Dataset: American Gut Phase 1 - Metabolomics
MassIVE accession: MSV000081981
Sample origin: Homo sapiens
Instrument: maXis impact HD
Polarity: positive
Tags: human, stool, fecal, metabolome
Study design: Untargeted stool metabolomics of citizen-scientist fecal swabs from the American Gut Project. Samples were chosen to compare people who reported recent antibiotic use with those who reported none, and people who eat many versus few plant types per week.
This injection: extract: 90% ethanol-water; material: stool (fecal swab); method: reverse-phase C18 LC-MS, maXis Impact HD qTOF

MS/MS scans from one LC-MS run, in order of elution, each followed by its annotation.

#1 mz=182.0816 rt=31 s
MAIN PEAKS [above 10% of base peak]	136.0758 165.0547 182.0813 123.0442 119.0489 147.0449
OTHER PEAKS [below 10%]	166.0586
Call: Putatively Tyrosine (C9H11NO3, [M+H]+): NC(Cc1ccc(O)cc1)C(=O)O.
Peak assignments: m/z 119.0489 C8H7O+ (loss of CH5NO2); m/z 123.0442 C7H7O2+ (loss of C2H5NO); m/z 136.0758 C8H10NO+ (loss of CH2O2); m/z 147.0449 C9H7O2+ (loss of H2O + NH3); m/z 165.0547 C9H9O3+ (loss of NH3); m/z 182.0813 C9H12NO3+ precursor

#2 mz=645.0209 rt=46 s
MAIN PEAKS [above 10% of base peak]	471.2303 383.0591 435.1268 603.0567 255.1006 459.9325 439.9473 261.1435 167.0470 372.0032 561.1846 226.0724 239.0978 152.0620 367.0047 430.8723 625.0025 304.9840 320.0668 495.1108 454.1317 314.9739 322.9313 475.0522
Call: Unknown.

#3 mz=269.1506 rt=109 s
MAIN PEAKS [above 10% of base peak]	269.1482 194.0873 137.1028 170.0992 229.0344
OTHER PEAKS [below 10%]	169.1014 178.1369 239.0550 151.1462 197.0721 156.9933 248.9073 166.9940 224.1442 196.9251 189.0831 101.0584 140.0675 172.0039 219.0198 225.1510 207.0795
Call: No annotation.

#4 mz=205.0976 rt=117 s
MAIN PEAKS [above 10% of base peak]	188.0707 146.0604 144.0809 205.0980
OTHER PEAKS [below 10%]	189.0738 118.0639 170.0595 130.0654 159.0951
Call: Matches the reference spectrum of Tryptophan. Formula C11H12N2O2, ion [M+H]+, structure NC(Cc1c[nH]c2ccccc12)C(=O)O. Alternative with the same formula: O=C(O)CNCc1c[nH]c2ccccc12.
Peak assignments: m/z 130.0654 C9H8N+ (loss of C2H5NO2); m/z 144.0809 C10H10N+ (loss of CH3NO2); m/z 146.0604 C9H8NO+ (loss of C2H5NO); m/z 170.0595 C11H8NO+ (loss of H2O + NH3); m/z 188.0707 C11H10NO2+ (loss of NH3); m/z 205.0980 C11H13N2O2+ precursor

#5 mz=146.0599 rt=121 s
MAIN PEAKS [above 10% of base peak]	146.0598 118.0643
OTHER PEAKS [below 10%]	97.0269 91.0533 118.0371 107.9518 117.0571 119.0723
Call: Ion formula C9H8NO+; adduct and structure open. Possibly formed in the source. Confidence 1.00.
Peak assignments: m/z 117.0571 C8H7N+•; m/z 118.0643 C8H8N+ (loss of CO); m/z 146.0598 C9H8NO+ precursor

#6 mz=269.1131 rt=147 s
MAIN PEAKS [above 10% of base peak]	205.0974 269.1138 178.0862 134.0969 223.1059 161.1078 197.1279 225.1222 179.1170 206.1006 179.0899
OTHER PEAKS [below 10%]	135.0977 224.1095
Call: Ion C12H17N2O5+, likely [M+H]+ of C12H16N2O5; structure open. Confidence 0.98.
Possible structures for C12H16N2O5 [M+H]+ (probability): NC(CCCCn1c(C=O)ccc1C(=O)O)C(=O)O (in silico), p=0.18; other, p=0.82
Peak assignments: m/z 134.0969 C9H12N+; m/z 161.1078 C10H13N2+; m/z 178.0862 C10H12NO2+ (loss of C2H5NO3); m/z 197.1279 C10H17N2O2+ (loss of C2O3); m/z 205.0974 C11H13N2O2+ (loss of CH2O2 + H2O); m/z 269.1138 C12H17N2O5+ precursor

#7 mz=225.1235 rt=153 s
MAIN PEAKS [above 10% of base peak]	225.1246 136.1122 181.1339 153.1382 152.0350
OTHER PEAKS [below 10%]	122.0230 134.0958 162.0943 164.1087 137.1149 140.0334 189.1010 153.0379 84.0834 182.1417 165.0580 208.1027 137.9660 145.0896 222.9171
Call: Ion C11H17N2O3+, likely [M+H]+ of C11H16N2O3; structure open. Confidence 0.90.
Possible structures for C11H16N2O3 [M+H]+ (probability): NCCCCCn1c(C=O)ccc1C(=O)O (in silico), p=0.12; other, p=0.88
Peak assignments: m/z 122.0230 C6H4NO2+; m/z 134.0958 C9H12N+ (loss of C2H5NO3); m/z 136.1122 C9H14N+ (loss of C2H3NO3); m/z 140.0334 C6H6NO3+ (loss of C5H11N); m/z 152.0350 C7H6NO3+ (loss of C4H11N); m/z 153.1382 C9H17N2+ (loss of C2O3); m/z 181.1339 C10H17N2O+ (loss of CO2); m/z 225.1246 C11H17N2O3+ precursor

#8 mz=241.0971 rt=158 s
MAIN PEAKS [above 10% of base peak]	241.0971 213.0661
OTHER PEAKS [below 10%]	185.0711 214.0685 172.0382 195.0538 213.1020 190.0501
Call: Ion C14H13N2O2+, likely [M+H]+ of C14H12N2O2; structure open. Confidence 0.92.
Peak assignments: m/z 185.0711 C11H9N2O+ (loss of C3H4O); m/z 213.0661 C12H9N2O2+ (loss of C2H4); m/z 213.1020 C13H13N2O+ (loss of CO); m/z 241.0971 C14H13N2O2+ precursor

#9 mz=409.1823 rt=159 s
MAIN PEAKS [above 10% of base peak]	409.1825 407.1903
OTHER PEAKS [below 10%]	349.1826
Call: Not annotated.

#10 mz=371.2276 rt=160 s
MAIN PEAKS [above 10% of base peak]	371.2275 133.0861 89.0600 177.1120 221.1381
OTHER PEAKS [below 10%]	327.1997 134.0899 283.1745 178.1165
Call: Ion formula C16H35O9+; adduct and structure open. Confidence 0.99.
Peak assignments: m/z 89.0600 C4H9O2+; m/z 133.0861 C6H13O3+; m/z 177.1120 C8H17O4+; m/z 221.1381 C10H21O5+; m/z 283.1745 C12H27O7+ (loss of C4H8O2); m/z 371.2275 C16H35O9+ precursor

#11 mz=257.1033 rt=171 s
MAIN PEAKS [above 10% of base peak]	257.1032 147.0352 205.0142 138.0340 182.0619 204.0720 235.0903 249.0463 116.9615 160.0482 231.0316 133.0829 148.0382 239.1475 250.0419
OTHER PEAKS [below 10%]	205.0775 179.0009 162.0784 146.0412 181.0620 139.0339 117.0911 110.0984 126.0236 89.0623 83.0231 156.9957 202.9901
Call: No annotation.

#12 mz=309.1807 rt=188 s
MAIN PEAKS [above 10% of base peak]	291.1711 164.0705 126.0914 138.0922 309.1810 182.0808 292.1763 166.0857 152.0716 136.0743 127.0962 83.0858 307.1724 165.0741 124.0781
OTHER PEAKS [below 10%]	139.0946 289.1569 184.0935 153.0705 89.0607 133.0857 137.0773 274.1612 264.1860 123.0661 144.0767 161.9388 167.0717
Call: Ion formula C16H25N2O4+; adduct and structure open. Confidence 0.94.
Peak assignments: m/z 83.0858 C6H11+; m/z 123.0661 C4H11O4+; m/z 126.0914 C7H12NO+; m/z 138.0922 C8H12NO+; m/z 152.0716 C8H10NO2+; m/z 153.0705 C12H9+; m/z 164.0705 C9H10NO2+; m/z 166.0857 C9H12NO2+; m/z 182.0808 C9H12NO3+; m/z 291.1711 C16H23N2O3+ (loss of H2O); m/z 309.1810 C16H25N2O4+ precursor

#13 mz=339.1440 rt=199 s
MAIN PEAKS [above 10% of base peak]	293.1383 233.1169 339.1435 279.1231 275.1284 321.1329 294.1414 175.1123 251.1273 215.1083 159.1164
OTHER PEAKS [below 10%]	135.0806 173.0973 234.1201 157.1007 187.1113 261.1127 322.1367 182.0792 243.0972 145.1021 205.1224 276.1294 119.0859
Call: Ion C17H23O7+, likely [M+H]+ of C17H22O7; structure open. Confidence 0.99.
Peak assignments: m/z 119.0859 C9H11+; m/z 135.0806 C9H11O+; m/z 145.1021 C11H13+; m/z 157.1007 C12H13+; m/z 159.1164 C12H15+; m/z 175.1123 C12H15O+; m/z 187.1113 C13H15O+; m/z 205.1224 C13H17O2+; m/z 233.1169 C14H17O3+; m/z 251.1273 C14H19O4+ (loss of C3H4O3); m/z 261.1127 C15H17O4+ (loss of C2H6O3); m/z 275.1284 C16H19O4+ (loss of CH2O2 + H2O); m/z 279.1231 C15H19O5+ (loss of C2H4O2); m/z 293.1383 C16H21O5+ (loss of CH2O2); m/z 321.1329 C17H21O6+ (loss of H2O); m/z 339.1435 C17H23O7+ precursor

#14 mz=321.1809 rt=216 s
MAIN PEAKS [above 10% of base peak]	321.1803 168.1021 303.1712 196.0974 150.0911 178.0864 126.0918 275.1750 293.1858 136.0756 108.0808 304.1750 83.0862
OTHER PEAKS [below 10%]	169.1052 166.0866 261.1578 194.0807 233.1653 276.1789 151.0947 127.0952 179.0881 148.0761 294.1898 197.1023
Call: Ion formula C17H25N2O4+; adduct and structure open. Confidence 1.00.
Peak assignments: m/z 83.0862 C6H11+; m/z 108.0808 C7H10N+; m/z 126.0918 C7H12NO+; m/z 136.0756 C8H10NO+; m/z 148.0761 C9H10NO+; m/z 150.0911 C9H12NO+; m/z 166.0866 C9H12NO2+; m/z 168.1021 C9H14NO2+; m/z 178.0864 C10H12NO2+; m/z 194.0807 C10H12NO3+; m/z 196.0974 C10H14NO3+; m/z 233.1653 C14H21N2O+ (loss of C3H4O3); m/z 275.1750 C16H23N2O2+ (loss of CH2O2); m/z 293.1858 C16H25N2O3+ (loss of CO); m/z 303.1712 C17H23N2O3+ (loss of H2O); m/z 321.1803 C17H25N2O4+ precursor

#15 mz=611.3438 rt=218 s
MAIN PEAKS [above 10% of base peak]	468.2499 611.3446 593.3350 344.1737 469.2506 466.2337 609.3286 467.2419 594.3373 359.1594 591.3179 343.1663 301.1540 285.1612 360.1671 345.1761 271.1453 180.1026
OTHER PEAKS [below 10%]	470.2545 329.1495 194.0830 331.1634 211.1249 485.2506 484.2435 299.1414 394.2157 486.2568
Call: Ion C33H47N4O7+, likely [M+H]+ of C33H46N4O7; structure open. Confidence 0.94.
Possible structures for C33H46N4O7 [M+H]+ (probability): CCC1C(C=C2NC(Cc3[nH]c(CC4NC(=O)C(C(C)O)=C4C)c(C)c3CCC(=O)O)=C(CCC(=O)O)C2C)NC(=O)C1C, p=0.06; CC=C1C(O)NC(Cc2[nH]c(C=c3[nH]c(=C(O)C4NC(=O)C(C)C4CC)c(C)c3CCC(=O)O)c(CCC(=O)O)c2C)C1C, p=0.06; other, p=0.88
Peak assignments: m/z 180.1026 C10H14NO2+; m/z 271.1453 C16H19N2O2+; m/z 285.1612 C17H21N2O2+; m/z 301.1540 C17H21N2O3+; m/z 329.1495 C18H21N2O4+; m/z 343.1663 C19H23N2O4+; m/z 344.1737 C19H24N2O4+•; m/z 359.1594 C19H23N2O5+; m/z 360.1671 C19H24N2O5+•; m/z 466.2337 C26H32N3O5+; m/z 468.2499 C26H34N3O5+; m/z 484.2435 C26H34N3O6+; m/z 593.3350 C33H45N4O6+ (loss of H2O); m/z 611.3446 C33H47N4O7+ precursor

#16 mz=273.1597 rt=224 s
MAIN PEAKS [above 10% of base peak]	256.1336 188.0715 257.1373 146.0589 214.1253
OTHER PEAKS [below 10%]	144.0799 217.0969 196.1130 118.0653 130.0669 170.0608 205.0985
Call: Ion C16H21N2O2+, likely [M+H]+ of C16H20N2O2; structure open. Confidence 0.93.
Possible structures for C16H20N2O2 [M+H]+ (probability): CC(C)=CCc1cccc2[nH]cc(CC(N)C(=O)O)c12, p=0.19; R-n-dmat, C=CC(C)(C)n1cc(CC(N)C(=O)O)c2ccccc21, p=0.12; 2-amino-3-[1-(3-methylbut-2-enyl)indol-3-yl]propanoic acid, CC(C)=CCn1cc(CC(N)C(=O)O)c2ccccc21, p=0.04; 7-(3-methylbut-2-enyl)-tryptophan, CC(C)=CCc1cccc2c(CC(N)C(=O)O)c[nH]c12, p=0.04; CC(C)=CCc1ccc2c(CC(N)C(=O)O)c[nH]c2c1, p=0.04; other, p=0.57
Peak assignments: m/z 118.0653 C8H8N+; m/z 170.0608 C11H8NO+; m/z 188.0715 C11H10NO2+ (loss of C5H11N); m/z 196.1130 C14H14N+ (loss of C2H7NO2); m/z 217.0969 C12H13N2O2+ (loss of C4H8); m/z 256.1336 C16H18NO2+ (loss of NH3)

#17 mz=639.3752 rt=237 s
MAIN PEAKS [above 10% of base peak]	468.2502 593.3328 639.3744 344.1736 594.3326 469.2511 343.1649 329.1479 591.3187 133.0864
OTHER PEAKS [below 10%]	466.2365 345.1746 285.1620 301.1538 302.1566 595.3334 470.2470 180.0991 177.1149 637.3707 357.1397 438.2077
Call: Ion C35H51N4O7+, likely [M+H]+ of C35H50N4O7; structure open. Class: Tetrapyrroles and derivatives. Confidence 0.90.
Peak assignments: m/z 301.1538 C17H21N2O3+; m/z 329.1479 C15H23NO7+•; m/z 343.1649 C19H23N2O4+; m/z 344.1736 C19H24N2O4+•; m/z 357.1397 C14H21N4O7+; m/z 468.2502 C26H34N3O5+; m/z 591.3187 C33H43N4O6+ (loss of C2H8O); m/z 593.3328 C33H45N4O6+ (loss of C2H6O); m/z 594.3326 C34H46N2O7+•; m/z 639.3744 C35H51N4O7+ precursor

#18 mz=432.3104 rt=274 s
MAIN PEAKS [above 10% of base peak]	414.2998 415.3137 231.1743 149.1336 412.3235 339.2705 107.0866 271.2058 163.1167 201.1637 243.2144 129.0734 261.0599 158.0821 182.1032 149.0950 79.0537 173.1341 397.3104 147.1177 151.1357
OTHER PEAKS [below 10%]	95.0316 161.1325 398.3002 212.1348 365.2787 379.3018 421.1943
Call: Ion formula C26H42NO4+; adduct and structure open. Confidence 0.96.
Peak assignments: m/z 79.0537 C6H7+; m/z 107.0866 C8H11+; m/z 147.1177 C11H15+; m/z 158.0821 C7H12NO3+; m/z 161.1325 C12H17+; m/z 201.1637 C15H21+; m/z 231.1743 C16H23O+; m/z 271.2058 C19H27O+; m/z 414.2998 C26H40NO3+ (loss of H2O)

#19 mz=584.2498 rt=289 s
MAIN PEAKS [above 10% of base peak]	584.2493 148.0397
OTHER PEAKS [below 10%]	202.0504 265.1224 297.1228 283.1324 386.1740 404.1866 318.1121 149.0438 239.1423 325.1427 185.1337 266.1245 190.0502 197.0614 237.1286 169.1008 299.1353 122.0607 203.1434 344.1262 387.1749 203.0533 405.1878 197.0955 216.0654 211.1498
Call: C31H37NO10, [M+H]+: Pyripyropene A or an isomer (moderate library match). CC(=O)OCC1(C)C(OC(C)=O)CCC2(C)C1CC(OC(C)=O)C1(C)Oc3cc(-c4cccnc4)oc(=O)c3C(O)C21.
Peak assignments: m/z 122.0607 C7H8NO+; m/z 148.0397 C8H6NO2+; m/z 190.0502 C10H8NO3+; m/z 197.0955 C14H13O+; m/z 202.0504 C11H8NO3+; m/z 203.1434 C14H19O+; m/z 237.1286 C17H17O+; m/z 239.1423 C17H19O+; m/z 265.1224 C18H17O2+; m/z 283.1324 C18H19O3+; m/z 318.1121 C20H16NO3+; m/z 325.1427 C20H21O4+; m/z 386.1740 C25H24NO3+; m/z 404.1866 C25H26NO4+; m/z 584.2493 C31H38NO10+ precursor

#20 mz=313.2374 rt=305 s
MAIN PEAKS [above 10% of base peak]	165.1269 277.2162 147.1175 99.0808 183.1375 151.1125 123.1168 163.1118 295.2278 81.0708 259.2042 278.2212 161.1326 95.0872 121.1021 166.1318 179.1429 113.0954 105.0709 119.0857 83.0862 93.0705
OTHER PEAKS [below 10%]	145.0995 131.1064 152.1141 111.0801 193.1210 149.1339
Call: Ion formula C18H33O4+; adduct and structure open. Confidence 0.99.
Peak assignments: m/z 81.0708 C6H9+; m/z 83.0862 C6H11+; m/z 93.0705 C7H9+; m/z 99.0808 C6H11O+; m/z 105.0709 C8H9+; m/z 111.0801 C7H11O+; m/z 113.0954 C7H13O+; m/z 119.0857 C9H11+; m/z 121.1021 C9H13+; m/z 123.1168 C9H15+; m/z 131.1064 C7H15O2+; m/z 147.1175 C11H15+; m/z 151.1125 C10H15O+; m/z 161.1326 C12H17+; m/z 163.1118 C11H15O+; m/z 165.1269 C11H17O+; m/z 179.1429 C12H19O+; m/z 183.1375 C11H19O2+; m/z 277.2162 C18H29O2+ (loss of 2 H2O); m/z 295.2278 C18H31O3+ (loss of H2O)
